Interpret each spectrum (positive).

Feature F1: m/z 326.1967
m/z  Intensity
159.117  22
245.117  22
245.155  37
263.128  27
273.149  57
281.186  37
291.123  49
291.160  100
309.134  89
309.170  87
Ion C17H28NO5+, likely [M+NH4]+ of C17H24O5; structure open. Elutes at 315 s.
Peak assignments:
309.170: C17H25O5+
291.160: C17H23O4+
273.149: C17H21O3+
263.128: C15H19O4+
245.155: C16H21O2+
245.117: C15H17O3+
159.117: C12H15+

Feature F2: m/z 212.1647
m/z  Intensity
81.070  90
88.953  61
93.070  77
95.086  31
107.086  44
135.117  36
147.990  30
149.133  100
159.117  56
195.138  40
Composition C12H22NO2+; not identified further. Elutes at 411 s.
Peak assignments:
195.138: C12H19O2+
159.117: C12H15+
149.133: C11H17+
135.117: C10H15+
107.086: C8H11+
95.086: C7H11+
93.070: C7H9+
81.070: C6H9+

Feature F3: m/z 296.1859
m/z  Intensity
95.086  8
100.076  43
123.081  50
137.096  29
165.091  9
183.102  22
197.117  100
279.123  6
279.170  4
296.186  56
Composition C16H26NO4+; not identified further. Elutes at 320 s.
Peak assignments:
296.186: precursor
197.117: C11H17O3+
183.102: C10H15O3+
165.091: C10H13O2+
137.096: C9H13O+
123.081: C8H11O+
100.076: C5H10NO+
95.086: C7H11+

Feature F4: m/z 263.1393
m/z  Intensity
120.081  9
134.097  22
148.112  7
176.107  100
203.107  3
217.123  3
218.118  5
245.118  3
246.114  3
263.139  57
Composition C14H19N2O3+; not identified further. Elutes at 326 s.
Peak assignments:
263.139: precursor
218.118: C13H16NO2+
176.107: C11H14NO+
148.112: C10H14N+
134.097: C9H12N+
120.081: C8H10N+

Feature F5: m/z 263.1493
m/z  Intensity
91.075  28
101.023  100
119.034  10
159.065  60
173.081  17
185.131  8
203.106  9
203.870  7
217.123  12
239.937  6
Ion C12H23O6+, likely [M+H]+ of C12H22O6; structure open. Elutes at 397 s.
Peak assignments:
173.081: C8H13O4+
159.065: C7H11O4+
119.034: C4H7O4+
101.023: C4H5O3+
91.075: C4H11O2+
Candidates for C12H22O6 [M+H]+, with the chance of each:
bis(2-methoxypropyl) butanedioate, COC(C)COC(=O)CCC(=O)OCC(C)OC, p=0.09
bis(3-methoxypropyl) butanedioate, COCCCOC(=O)CCC(=O)OCCCOC (in silico), p=0.06
bis(1-methoxypropan-2-yl) butanedioate, COCC(C)OC(=O)CCC(=O)OC(C)COC (in silico), p=0.03
other, p=0.82

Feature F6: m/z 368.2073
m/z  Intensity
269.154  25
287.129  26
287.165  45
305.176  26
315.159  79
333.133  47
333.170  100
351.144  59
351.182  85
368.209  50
Ion C19H30NO6+, likely [M+NH4]+ of C19H26O6; structure open. Elutes at 310 s.
Peak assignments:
368.209: precursor
333.170: C19H25O5+
315.159: C19H23O4+
305.176: C18H25O4+
287.165: C18H23O3+
287.129: C17H19O4+
269.154: C18H21O2+

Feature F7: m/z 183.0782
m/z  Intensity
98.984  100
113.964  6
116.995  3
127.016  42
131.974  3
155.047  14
[M+H]+ of C6H15O4P: Triethyl phosphate, CCOP(=O)(OCC)OCC. Class: Organic phosphoric acids and derivatives. Elutes at 323 s.
Peak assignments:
155.047: C4H12O4P+
127.016: C2H8O4P+
98.984: H4O4P+
Candidates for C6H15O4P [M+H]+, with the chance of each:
Triethyl phosphate, CCOP(=O)(OCC)OCC, p=0.98
other, p=0.02

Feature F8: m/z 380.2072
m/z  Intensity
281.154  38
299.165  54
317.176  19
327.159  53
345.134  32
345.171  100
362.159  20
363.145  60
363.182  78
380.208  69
Ion C20H30NO6+, likely [M+NH4]+ of C20H26O6; structure open. Elutes at 308 s.
Peak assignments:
380.208: precursor
345.171: C20H25O5+
327.159: C20H23O4+
299.165: C19H23O3+
281.154: C19H21O2+

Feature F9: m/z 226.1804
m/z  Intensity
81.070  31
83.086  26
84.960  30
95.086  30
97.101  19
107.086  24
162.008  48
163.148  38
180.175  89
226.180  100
Composition C13H24NO2+; not identified further. Elutes at 443 s.
Peak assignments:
226.180: precursor
180.175: C12H22N+
163.148: C12H19+
107.086: C8H11+
97.101: C7H13+
95.086: C7H11+
83.086: C6H11+
81.070: C6H9+
Candidates, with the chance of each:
13-amino-13-oxotridecanoic acid, NC(=O)CCCCCCCCCCCC(=O)O as [M+H-H2O]+ (in silico), p=0.07
12-cyanododecanoic acid, N#CCCCCCCCCCCCC(=O)O as [M+H]+, p=0.04
other, p=0.89

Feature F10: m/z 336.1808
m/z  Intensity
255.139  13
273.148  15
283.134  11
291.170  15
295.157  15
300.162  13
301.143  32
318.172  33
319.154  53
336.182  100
Ion C18H26NO5+, likely [M+NH4]+ of C18H22O5; structure open. Elutes at 317 s.
Peak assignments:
336.182: precursor
319.154: C18H23O5+
301.143: C18H21O4+
283.134: C18H19O3+
273.148: C17H21O3+
255.139: C17H19O2+

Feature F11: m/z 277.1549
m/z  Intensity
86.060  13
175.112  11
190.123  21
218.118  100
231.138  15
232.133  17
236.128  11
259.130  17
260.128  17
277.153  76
Best ion formula, uncertain: C15H21N2O3+. Elutes at 318 s.
Peak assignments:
277.153: precursor
260.128: C15H18NO3+
236.128: C13H18NO3+
232.133: C14H18NO2+
218.118: C13H16NO2+
190.123: C12H16NO+
175.112: C12H15O+
86.060: C4H8NO+

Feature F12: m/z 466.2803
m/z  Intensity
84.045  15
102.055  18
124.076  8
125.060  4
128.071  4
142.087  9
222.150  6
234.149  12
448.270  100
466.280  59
Composition C25H40NO7+; not identified further. Elutes at 473 s.
Peak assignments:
466.280: precursor
448.270: C25H38NO6+
234.149: C14H20NO2+
222.150: C13H20NO2+
142.087: C7H12NO2+
125.060: C7H9O2+
124.076: C7H10NO+
102.055: C4H8NO2+
84.045: C4H6NO+

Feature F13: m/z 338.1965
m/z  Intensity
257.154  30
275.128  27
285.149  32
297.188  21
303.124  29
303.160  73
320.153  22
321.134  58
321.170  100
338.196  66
Ion C18H28NO5+, likely [M+NH4]+ of C18H24O5; structure open. Elutes at 320 s.
Peak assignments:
338.196: precursor
321.170: C18H25O5+
303.160: C18H23O4+
285.149: C18H21O3+
275.128: C16H19O4+
257.154: C17H21O2+

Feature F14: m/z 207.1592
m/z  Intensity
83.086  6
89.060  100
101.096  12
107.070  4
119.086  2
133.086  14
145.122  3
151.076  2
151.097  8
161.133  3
[M+H]+ of C10H22O4: Triethylene glycol monobutyl ether, CCCCOCCOCCOCCO. Class: Organooxygen compounds. Elutes at 320 s.
Peak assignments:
151.097: C6H15O4+ (*OCCOCCOCCO)
133.086: C6H13O3+ (*CCOCCOCCO)
107.070: C4H11O3+ (*OCCOCCO)
101.096: C6H13O+ (*CCOCCCC)
89.060: C4H9O2+ (*CCOCCO)
83.086: C6H11+
Candidates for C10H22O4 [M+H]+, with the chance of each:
Triethylene glycol monobutyl ether, CCCCOCCOCCOCCO, p=0.97
other, p=0.03

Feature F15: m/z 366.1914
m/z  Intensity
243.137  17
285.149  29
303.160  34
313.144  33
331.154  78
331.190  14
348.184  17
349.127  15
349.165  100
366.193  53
Composition C19H28NO6+; not identified further. Elutes at 318 s.
Peak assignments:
366.193: precursor
349.165: C19H25O6+
331.154: C19H23O5+
313.144: C19H21O4+
303.160: C18H23O4+
285.149: C18H21O3+

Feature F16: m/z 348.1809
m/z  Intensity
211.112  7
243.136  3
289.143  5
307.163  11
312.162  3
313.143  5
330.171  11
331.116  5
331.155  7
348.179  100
Composition C19H26NO5+; not identified further. Elutes at 306 s.
Peak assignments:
348.179: precursor
331.155: C19H23O5+
330.171: C19H24NO4+
313.143: C19H21O4+
289.143: C17H21O4+
211.112: C15H15O+

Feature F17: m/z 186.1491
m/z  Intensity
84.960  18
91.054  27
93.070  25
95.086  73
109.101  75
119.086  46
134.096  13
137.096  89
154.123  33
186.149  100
Composition C10H20NO2+; not identified further. Elutes at 349 s.
Peak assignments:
186.149: precursor
154.123: C9H16NO+
137.096: C9H13O+
134.096: C9H12N+
119.086: C9H11+
109.101: C8H13+
95.086: C7H11+
93.070: C7H9+
91.054: C7H7+

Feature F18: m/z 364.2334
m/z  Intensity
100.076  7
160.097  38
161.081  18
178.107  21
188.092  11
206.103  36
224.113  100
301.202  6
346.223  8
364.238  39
Best ion formula, uncertain: C17H34NO7+. Elutes at 372 s.
Peak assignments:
346.223: C17H32NO6+
301.202: C16H29O5+
224.113: C8H18NO6+
206.103: C8H16NO5+
188.092: C8H14NO4+
178.107: C7H16NO4+
161.081: C7H13O4+
160.097: C7H14NO3+
100.076: C5H10NO+

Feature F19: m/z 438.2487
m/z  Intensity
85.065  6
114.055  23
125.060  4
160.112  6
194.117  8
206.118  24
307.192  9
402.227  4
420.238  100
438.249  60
Composition C23H36NO7+; not identified further. Elutes at 459 s.
Peak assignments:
438.249: precursor
420.238: C23H34NO6+
402.227: C23H32NO5+
206.118: C12H16NO2+
194.117: C11H16NO2+
160.112: C11H14N+
125.060: C7H9O2+
114.055: C5H8NO2+
85.065: C5H9O+

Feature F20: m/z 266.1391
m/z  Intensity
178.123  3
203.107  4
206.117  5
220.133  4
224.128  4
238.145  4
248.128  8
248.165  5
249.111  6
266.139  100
Composition C14H20NO4+; not identified further. This ion alone may not settle the call. Elutes at 323 s.
Peak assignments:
266.139: precursor
248.128: C14H18NO3+
238.145: C13H20NO3+
224.128: C12H18NO3+
220.133: C13H18NO2+
206.117: C12H16NO2+
203.107: C13H15O2+
178.123: C11H16NO+

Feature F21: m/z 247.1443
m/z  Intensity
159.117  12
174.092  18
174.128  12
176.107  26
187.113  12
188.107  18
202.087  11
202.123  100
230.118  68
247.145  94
Composition C14H19N2O2+; not identified further. Elutes at 305 s.
Peak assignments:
247.145: precursor
230.118: C14H16NO2+
202.123: C13H16NO+
202.087: C12H12NO2+
188.107: C12H14NO+
187.113: C13H15O+
176.107: C11H14NO+
174.128: C12H16N+
174.092: C11H12NO+
159.117: C12H15+

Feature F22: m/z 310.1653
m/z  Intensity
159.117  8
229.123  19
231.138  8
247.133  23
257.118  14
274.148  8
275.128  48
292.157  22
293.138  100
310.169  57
Unassigned. Elutes at 309 s.

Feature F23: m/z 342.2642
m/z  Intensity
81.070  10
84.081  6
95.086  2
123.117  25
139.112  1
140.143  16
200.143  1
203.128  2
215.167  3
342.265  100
Composition C19H36NO4+; not identified further. Elutes at 381 s.
Peak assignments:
342.265: precursor
203.128: C10H19O4+
140.143: C9H18N+
123.117: C9H15+
95.086: C7H11+
84.081: C5H10N+
81.070: C6H9+

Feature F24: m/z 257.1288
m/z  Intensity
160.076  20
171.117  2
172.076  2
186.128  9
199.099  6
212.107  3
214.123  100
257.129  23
Composition C15H17N2O2+; not identified further. Elutes at 311 s.
Peak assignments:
257.129: precursor
214.123: C14H16NO+
186.128: C13H16N+
160.076: C10H10NO+

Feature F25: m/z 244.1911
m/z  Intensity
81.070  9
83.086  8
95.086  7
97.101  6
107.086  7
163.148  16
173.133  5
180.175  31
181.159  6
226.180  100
Ion C13H26NO3+, likely [M+H]+ of C13H25NO3; structure open. Elutes at 443 s.
Peak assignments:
226.180: C13H24NO2+
181.159: C12H21O+
180.175: C12H22N+
173.133: C13H17+
163.148: C12H19+
107.086: C8H11+
97.101: C7H13+
95.086: C7H11+
83.086: C6H11+
81.070: C6H9+
Candidates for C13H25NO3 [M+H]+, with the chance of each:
13-amino-13-oxotridecanoic acid, NC(=O)CCCCCCCCCCCC(=O)O (in silico), p=0.21
other, p=0.79

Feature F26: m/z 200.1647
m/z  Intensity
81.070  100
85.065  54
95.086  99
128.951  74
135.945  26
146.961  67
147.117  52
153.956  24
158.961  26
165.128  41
Composition C11H22NO2+; not identified further. Elutes at 379 s.
Peak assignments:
165.128: C11H17O+
147.117: C11H15+
95.086: C7H11+
85.065: C5H9O+
81.070: C6H9+

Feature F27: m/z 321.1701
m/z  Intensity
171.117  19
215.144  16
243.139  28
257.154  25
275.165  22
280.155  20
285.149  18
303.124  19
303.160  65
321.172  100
No annotation. Elutes at 328 s.

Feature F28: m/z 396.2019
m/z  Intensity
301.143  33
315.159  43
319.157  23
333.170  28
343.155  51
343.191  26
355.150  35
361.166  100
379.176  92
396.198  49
Ion C20H30NO7+, likely [M+NH4]+ of C20H26O7; structure open. Elutes at 313 s.
Peak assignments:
396.198: precursor
379.176: C20H27O7+
361.166: C20H25O6+
343.155: C20H23O5+
333.170: C19H25O5+
315.159: C19H23O4+
301.143: C18H21O4+

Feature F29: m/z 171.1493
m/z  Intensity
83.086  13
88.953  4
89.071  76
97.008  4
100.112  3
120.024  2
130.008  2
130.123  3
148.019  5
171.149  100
Ion C9H19N2O+, likely [M+H]+ of C9H18N2O; structure open. Elutes at 338 s.
Peak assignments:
171.149: precursor
130.123: C7H16NO+
89.071: C3H9N2O+
83.086: C6H11+
Candidates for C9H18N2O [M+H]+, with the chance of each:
2-amino-N-cyclohexylpropanamide, CC(N)C(=O)NC1CCCCC1, p=0.08
2-(methylamino)-N-(1-methylcyclopentyl)acetamide, CNCC(=O)NC1(C)CCCC1, p=0.04
1-Cyclohexyl-3-ethylurea, CCNC(=O)NC1CCCCC1, p=0.04
other, p=0.84

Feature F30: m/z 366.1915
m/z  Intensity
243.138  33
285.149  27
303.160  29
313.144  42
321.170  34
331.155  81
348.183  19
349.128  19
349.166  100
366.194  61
Unassigned. Elutes at 312 s.

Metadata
Source given for the study: environmental samples
Instrument: Q Exactive
Preparation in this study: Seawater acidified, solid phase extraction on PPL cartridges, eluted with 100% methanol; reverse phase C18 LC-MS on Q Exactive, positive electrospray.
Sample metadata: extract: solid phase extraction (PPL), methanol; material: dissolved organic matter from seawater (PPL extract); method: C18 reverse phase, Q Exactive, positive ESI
Data set: Lab ETNP 2017 and 2018
Keywords: DOM, marine metabolomes
